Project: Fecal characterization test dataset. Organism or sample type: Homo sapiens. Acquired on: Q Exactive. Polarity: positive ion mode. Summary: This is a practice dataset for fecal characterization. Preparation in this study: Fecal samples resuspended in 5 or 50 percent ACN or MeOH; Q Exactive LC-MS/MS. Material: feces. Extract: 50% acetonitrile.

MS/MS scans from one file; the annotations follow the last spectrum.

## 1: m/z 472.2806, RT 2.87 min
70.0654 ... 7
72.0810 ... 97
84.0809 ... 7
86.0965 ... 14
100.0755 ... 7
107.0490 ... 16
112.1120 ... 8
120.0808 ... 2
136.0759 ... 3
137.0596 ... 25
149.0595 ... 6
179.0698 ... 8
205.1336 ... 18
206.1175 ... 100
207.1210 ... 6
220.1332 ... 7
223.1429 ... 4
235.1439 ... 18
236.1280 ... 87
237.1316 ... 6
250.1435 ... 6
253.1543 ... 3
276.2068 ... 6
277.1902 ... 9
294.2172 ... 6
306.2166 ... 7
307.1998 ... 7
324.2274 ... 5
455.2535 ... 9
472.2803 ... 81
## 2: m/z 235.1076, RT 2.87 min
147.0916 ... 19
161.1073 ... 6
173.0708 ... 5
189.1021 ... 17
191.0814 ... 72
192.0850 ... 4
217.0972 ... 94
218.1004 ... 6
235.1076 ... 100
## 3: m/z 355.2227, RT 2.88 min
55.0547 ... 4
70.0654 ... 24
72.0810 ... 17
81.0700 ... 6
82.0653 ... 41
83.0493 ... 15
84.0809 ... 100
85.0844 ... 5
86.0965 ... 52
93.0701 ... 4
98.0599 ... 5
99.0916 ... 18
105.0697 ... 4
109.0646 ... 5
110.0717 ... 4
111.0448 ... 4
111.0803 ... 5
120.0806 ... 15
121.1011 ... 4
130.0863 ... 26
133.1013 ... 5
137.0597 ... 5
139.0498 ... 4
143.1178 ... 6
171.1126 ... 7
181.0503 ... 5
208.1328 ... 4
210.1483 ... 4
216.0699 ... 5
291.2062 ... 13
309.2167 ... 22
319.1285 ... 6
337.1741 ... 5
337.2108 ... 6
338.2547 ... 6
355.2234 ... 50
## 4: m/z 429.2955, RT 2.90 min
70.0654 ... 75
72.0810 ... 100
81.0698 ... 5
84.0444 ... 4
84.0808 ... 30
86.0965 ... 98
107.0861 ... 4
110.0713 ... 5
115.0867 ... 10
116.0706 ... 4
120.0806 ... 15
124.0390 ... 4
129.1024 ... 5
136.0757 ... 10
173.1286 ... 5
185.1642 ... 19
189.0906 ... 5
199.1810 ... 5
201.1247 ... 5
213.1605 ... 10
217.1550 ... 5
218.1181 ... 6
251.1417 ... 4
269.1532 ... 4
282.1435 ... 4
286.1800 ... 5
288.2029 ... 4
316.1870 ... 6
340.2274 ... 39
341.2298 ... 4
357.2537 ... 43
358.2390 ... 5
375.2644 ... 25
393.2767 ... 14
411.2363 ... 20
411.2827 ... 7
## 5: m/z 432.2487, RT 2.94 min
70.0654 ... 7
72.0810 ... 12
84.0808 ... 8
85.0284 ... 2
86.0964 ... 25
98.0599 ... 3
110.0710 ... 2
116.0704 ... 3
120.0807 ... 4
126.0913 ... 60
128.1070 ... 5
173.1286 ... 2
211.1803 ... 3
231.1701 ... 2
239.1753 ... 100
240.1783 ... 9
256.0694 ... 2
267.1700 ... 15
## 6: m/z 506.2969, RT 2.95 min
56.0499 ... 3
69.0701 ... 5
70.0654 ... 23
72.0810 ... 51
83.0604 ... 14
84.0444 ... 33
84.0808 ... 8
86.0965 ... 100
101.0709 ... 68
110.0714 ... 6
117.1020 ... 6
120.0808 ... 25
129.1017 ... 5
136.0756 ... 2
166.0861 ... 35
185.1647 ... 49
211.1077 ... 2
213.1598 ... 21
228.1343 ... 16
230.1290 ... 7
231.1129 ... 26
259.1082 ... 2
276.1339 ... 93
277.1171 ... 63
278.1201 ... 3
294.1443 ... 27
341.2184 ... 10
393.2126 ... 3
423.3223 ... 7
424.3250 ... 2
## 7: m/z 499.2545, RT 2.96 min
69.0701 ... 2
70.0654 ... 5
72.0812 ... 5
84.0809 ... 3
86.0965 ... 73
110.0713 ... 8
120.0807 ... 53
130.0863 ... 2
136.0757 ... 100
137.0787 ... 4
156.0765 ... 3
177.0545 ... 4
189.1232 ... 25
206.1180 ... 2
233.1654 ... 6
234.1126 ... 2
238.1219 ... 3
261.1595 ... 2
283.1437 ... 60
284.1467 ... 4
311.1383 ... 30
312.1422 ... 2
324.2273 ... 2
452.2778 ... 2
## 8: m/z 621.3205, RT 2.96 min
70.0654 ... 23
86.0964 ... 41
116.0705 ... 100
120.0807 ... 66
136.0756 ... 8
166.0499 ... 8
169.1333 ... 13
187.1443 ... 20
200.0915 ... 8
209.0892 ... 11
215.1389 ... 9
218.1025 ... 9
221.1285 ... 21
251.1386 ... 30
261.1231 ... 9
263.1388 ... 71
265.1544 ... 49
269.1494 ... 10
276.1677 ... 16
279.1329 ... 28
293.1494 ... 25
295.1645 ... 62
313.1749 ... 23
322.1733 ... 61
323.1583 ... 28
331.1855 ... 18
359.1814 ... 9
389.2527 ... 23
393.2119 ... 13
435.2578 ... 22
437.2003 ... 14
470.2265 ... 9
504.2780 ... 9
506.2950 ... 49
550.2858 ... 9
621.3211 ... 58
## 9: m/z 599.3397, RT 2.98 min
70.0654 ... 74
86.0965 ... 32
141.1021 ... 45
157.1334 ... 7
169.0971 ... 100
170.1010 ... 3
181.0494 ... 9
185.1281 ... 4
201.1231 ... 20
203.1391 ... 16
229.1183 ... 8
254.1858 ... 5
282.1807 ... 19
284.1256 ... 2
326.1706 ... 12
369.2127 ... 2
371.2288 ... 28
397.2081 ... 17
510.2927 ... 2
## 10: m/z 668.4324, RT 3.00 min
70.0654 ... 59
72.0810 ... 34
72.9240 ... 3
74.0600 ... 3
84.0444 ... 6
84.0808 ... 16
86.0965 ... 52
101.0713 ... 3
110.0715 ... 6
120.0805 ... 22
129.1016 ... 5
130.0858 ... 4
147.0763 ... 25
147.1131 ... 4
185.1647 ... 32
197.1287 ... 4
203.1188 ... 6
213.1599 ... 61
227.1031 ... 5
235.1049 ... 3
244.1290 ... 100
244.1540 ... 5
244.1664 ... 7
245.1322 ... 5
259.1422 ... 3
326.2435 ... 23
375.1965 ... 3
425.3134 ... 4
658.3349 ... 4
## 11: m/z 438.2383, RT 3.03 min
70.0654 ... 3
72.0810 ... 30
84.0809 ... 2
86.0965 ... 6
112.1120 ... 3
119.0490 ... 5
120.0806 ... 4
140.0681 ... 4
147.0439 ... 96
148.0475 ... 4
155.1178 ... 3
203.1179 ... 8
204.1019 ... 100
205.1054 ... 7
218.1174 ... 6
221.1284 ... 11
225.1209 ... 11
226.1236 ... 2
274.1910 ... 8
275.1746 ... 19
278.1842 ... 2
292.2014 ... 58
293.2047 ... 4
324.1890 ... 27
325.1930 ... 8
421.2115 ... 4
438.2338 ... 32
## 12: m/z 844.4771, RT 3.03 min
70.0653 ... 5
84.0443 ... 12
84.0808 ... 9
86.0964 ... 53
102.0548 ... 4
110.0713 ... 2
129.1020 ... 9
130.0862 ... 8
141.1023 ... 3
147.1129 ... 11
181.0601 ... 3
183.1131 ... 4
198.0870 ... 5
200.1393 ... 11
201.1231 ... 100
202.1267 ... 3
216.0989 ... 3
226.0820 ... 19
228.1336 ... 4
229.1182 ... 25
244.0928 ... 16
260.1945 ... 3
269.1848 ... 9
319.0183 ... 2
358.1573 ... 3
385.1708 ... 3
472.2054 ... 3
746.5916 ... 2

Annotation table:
1 (472.2806): Likely formula C26H37N3O5 ([M+H]+, ion C26H38N3O5+). Likely class: Phenols.
Peaks: m/z 70.0654 C4H8N+; m/z 72.0810 C4H10N+; m/z 84.0809 C5H10N+; m/z 86.0965 C5H12N+; m/z 100.0755 C5H10NO+; m/z 107.0490 C7H7O+; m/z 112.1120 C7H14N+; m/z 137.0596 C8H9O2+; m/z 149.0595 C9H9O2+; m/z 179.0698 C10H11O3+; m/z 205.1336 C12H17N2O+; m/z 206.1175 C12H16NO2+; m/z 220.1332 C13H18NO2+; m/z 235.1439 C13H19N2O2+; m/z 236.1280 C13H18NO3+; m/z 250.1435 C14H20NO3+; m/z 276.2068 C16H26N3O+ (C10H12O4 lost); m/z 277.1902 C16H25N2O2+ (C10H13NO3 lost); m/z 294.2172 C16H28N3O2+ (C10H10O3 lost); m/z 306.2166 C17H28N3O2+ (C9H10O3 lost); m/z 324.2274 C17H30N3O3+ (C9H8O2 lost); m/z 455.2535 C26H35N2O5+ (NH3 lost); m/z 472.2803 precursor
Structure candidates for C26H37N3O5 [M+H]+, most likely first: COc1cc(CCC(=O)NCCCN(CCCCN)C(=O)CCc2ccc(O)cc2)ccc1O (in silico) (12%); COc1cc(CCC(=O)N(CCCCN)CCCNC(=O)CCc2ccc(O)cc2)ccc1O (in silico) (5%); not listed (83%)
2 (235.1076): The ion is C12H15N2O3+.
Peaks: m/z 147.0916 C9H11N2+ (C3H4O3 lost); m/z 161.1073 C10H13N2+ (C2H2O3 lost); m/z 173.0708 C10H9N2O+ (C2H6O2 lost); m/z 189.1021 C11H13N2O+ (CH2O2 lost); m/z 191.0814 C10H11N2O2+ (C2H4O lost); m/z 217.0972 C12H13N2O2+ (H2O lost); m/z 235.1076 precursor
3 (355.2227): Likely formula C18H30N2O5 ([M+H]+, ion C18H31N2O5+).
Peaks: m/z 70.0654 C4H8N+; m/z 72.0810 C4H10N+; m/z 81.0700 C6H9+; m/z 82.0653 C5H8N+; m/z 83.0493 C5H7O+; m/z 84.0809 C5H10N+; m/z 86.0965 C5H12N+; m/z 93.0701 C7H9+; m/z 98.0599 C5H8NO+; m/z 99.0916 C5H11N2+; m/z 105.0697 C8H9+; m/z 109.0646 C7H9O+; m/z 111.0803 C7H11O+; m/z 120.0806 C8H10N+; m/z 121.1011 C9H13+; m/z 130.0863 C6H12NO2+; m/z 133.1013 C10H13+; m/z 137.0597 C8H9O2+; m/z 143.1178 C7H15N2O+; m/z 171.1126 C8H15N2O2+ (C10H16O3 lost); m/z 181.0503 C9H9O4+ (C9H22N2O lost); m/z 208.1328 C12H18NO2+ (C6H13NO3 lost); m/z 210.1483 C12H20NO2+ (C6H11NO3 lost); m/z 291.2062 C17H27N2O2+ (CH2O2 + H2O lost); m/z 309.2167 C17H29N2O3+ (CH2O2 lost); m/z 337.2108 C18H29N2O4+ (H2O lost); m/z 355.2234 precursor
4 (429.2955): Likely formula C22H40N2O6 ([M+H]+, ion C22H41N2O6+). Confidence 0.91.
Peaks: m/z 70.0654 C4H8N+; m/z 72.0810 C4H10N+; m/z 81.0698 C6H9+; m/z 84.0444 C4H6NO+; m/z 84.0808 C5H10N+; m/z 86.0965 C5H12N+; m/z 115.0867 C5H11N2O+; m/z 116.0706 C5H10NO2+; m/z 120.0806 C8H10N+; m/z 124.0390 C6H6NO2+; m/z 129.1024 C6H13N2O+; m/z 136.0757 C8H10NO+; m/z 173.1286 C8H17N2O2+; m/z 185.1642 C10H21N2O+; m/z 189.0906 C12H13O2+; m/z 199.1810 C11H23N2O+; m/z 213.1605 C11H21N2O2+; m/z 217.1550 C10H21N2O3+; m/z 218.1181 C13H16NO2+; m/z 340.2274 C22H30NO2+ (H11NO4 lost); m/z 357.2537 C22H33N2O2+ (H8O4 lost); m/z 358.2390 C22H32NO3+ (H9NO3 lost); m/z 375.2644 C22H35N2O3+ (3 H2O lost)
5 (432.2487): The ion is C23H34N3O5+. This ion alone may not settle the call.
Peaks: m/z 70.0654 C4H8N+; m/z 72.0810 C4H10N+; m/z 84.0808 C5H10N+; m/z 86.0964 C5H12N+; m/z 120.0807 C8H10N+; m/z 126.0913 C7H12NO+; m/z 128.1070 C7H14NO+; m/z 239.1753 C13H23N2O2+ (C10H11NO3 lost); m/z 267.1700 C14H23N2O3+ (C9H11NO2 lost)
6 (506.2969): Likely formula C25H39N5O6 ([M+H]+, ion C25H40N5O6+). Likely class: Polypeptides. Confidence 0.99.
Peaks: m/z 69.0701 C5H9+; m/z 70.0654 C4H8N+; m/z 72.0810 C4H10N+; m/z 83.0604 C4H7N2+; m/z 84.0444 C4H6NO+; m/z 84.0808 C5H10N+; m/z 86.0965 C5H12N+; m/z 101.0709 C4H9N2O+; m/z 110.0714 C5H8N3+; m/z 117.1020 C5H13N2O+; m/z 120.0808 C8H10N+; m/z 129.1017 C6H13N2O+; m/z 166.0861 C9H12NO2+; m/z 185.1647 C10H21N2O+; m/z 213.1598 C11H21N2O2+; m/z 228.1343 C10H18N3O3+; m/z 230.1290 C13H16N3O+; m/z 231.1129 C13H15N2O2+; m/z 276.1339 C14H18N3O3+; m/z 277.1171 C12H15N5O3+•; m/z 294.1443 C14H20N3O4+; m/z 341.2184 C16H29N4O4+ (C9H11NO2 lost)
Structure candidates for C25H39N5O6 [M+H]+, most likely first: CCC(C)C(N)C(=O)NC(C(=O)NC(CCC(N)=O)C(=O)NC(Cc1ccccc1)C(=O)O)C(C)C (in silico) (20%); not listed (80%)
7 (499.2545): Likely formula C26H34N4O6 ([M+H]+, ion C26H35N4O6+). Likely class: Polypeptides.
Peaks: m/z 70.0654 C4H8N+; m/z 72.0812 C4H10N+; m/z 86.0965 C5H12N+; m/z 110.0713 C5H8N3+; m/z 120.0807 C8H10N+; m/z 136.0757 C8H10NO+; m/z 177.0545 C10H9O3+; m/z 189.1232 C8H17N2O3+; m/z 233.1654 C14H21N2O+; m/z 283.1437 C17H19N2O2+; m/z 311.1383 C18H19N2O3+ (C8H16N2O3 lost)
Structure candidates for C26H34N4O6 [M+H]+, most likely first: CCC(C)C(NC(=O)C(Cc1ccccc1)NC(=O)C(N)Cc1ccc(O)cc1)C(=O)NCC(=O)O (in silico) (15%); not listed (85%)
8 (621.3205): Likely formula C27H46N6O9 ([M+Na]+, ion C27H46N6NaO9+). Likely class: Polypeptides. This ion alone may not settle the call.
Peaks: m/z 70.0654 C4H8N+; m/z 86.0964 C5H12N+; m/z 116.0705 C5H10NO2+; m/z 120.0807 C8H10N+; m/z 136.0756 C8H10NO+; m/z 166.0499 C8H8NO3+; m/z 169.1333 C9H17N2O+; m/z 187.1443 C9H19N2O2+; m/z 209.0892 C8H14N2NaO3+; m/z 215.1389 C10H19N2O3+; m/z 218.1025 C9H16NO5+; m/z 221.1285 C12H17N2O2+; m/z 251.1386 C13H19N2O3+; m/z 261.1231 C14H17N2O3+; m/z 263.1388 C14H19N2O3+; m/z 265.1544 C14H21N2O3+; m/z 470.2265 C23H33N3NaO6+ (C4H13N3O3 lost); m/z 504.2780 C23H39N5NaO6+ (C4H7NO3 lost); m/z 506.2950 C23H41N5NaO6+ (C4H5NO3 lost); m/z 621.3211 precursor
9 (599.3397): Likely formula C27H46N6O9 ([M+H]+, ion C27H47N6O9+). Likely class: Polypeptides.
Peaks: m/z 70.0654 C4H8N+; m/z 86.0965 C5H12N+; m/z 141.1021 C7H13N2O+; m/z 157.1334 C8H17N2O+; m/z 169.0971 C8H13N2O2+; m/z 181.0494 C9H9O4+; m/z 185.1281 C9H17N2O2+; m/z 201.1231 C9H17N2O3+; m/z 203.1391 C9H19N2O3+; m/z 229.1183 C10H17N2O4+; m/z 254.1858 C13H24N3O2+; m/z 282.1807 C14H24N3O3+; m/z 326.1706 C15H24N3O5+; m/z 397.2081 C18H29N4O6+
10 (668.4324): Likely formula C32H57N7O8 ([M+H]+, ion C32H58N7O8+).
Peaks: m/z 70.0654 C4H8N+; m/z 72.0810 C4H10N+; m/z 84.0444 C4H6NO+; m/z 84.0808 C5H10N+; m/z 86.0965 C5H12N+; m/z 110.0715 C5H8N3+; m/z 120.0805 C8H10N+; m/z 129.1016 C6H13N2O+; m/z 130.0858 C6H12NO2+; m/z 147.0763 C5H11N2O3+; m/z 147.1131 C6H15N2O2+; m/z 185.1647 C10H21N2O+; m/z 197.1287 C10H17N2O2+; m/z 203.1188 C12H15N2O+; m/z 213.1599 C11H21N2O2+; m/z 244.1290 C10H18N3O4+; m/z 244.1540 C12H22NO4+; m/z 244.1664 C11H22N3O3+; m/z 326.2435 C17H32N3O3+
11 (438.2383): Tentative: Dicoumaroyl Spermidine (C25H31N3O4, [M+H]+), O=C(C=Cc1ccc(O)cc1)NCCCCNCCCNC(=O)C=Cc1ccc(O)cc1, or a close isomer. Compound class: Benzenoids > Benzene and substituted derivatives.
Peaks: m/z 72.0810 C4H10N+; m/z 119.0490 C8H7O+; m/z 147.0439 C9H7O2+; m/z 203.1179 C12H15N2O+; m/z 204.1019 C12H14NO2+; m/z 221.1284 C12H17N2O2+; m/z 274.1910 C16H24N3O+ (C9H8O3 lost); m/z 275.1746 C16H23N2O2+ (C9H9NO2 lost); m/z 292.2014 C16H26N3O2+ (C9H6O2 lost); m/z 421.2115 C25H29N2O4+ (NH3 lost); m/z 438.2338 precursor
12 (844.4771): The ion is C37H66N9O13+.
Peaks: m/z 70.0653 C4H8N+; m/z 84.0443 C4H6NO+; m/z 84.0808 C5H10N+; m/z 86.0964 C5H12N+; m/z 102.0548 C4H8NO2+; m/z 129.1020 C6H13N2O+; m/z 130.0862 C6H12NO2+; m/z 147.1129 C6H15N2O2+; m/z 183.1131 C9H15N2O2+; m/z 198.0870 C8H12N3O3+; m/z 200.1393 C9H18N3O2+; m/z 201.1231 C9H17N2O3+; m/z 226.0820 C9H12N3O4+; m/z 229.1182 C10H17N2O4+; m/z 244.0928 C9H14N3O5+
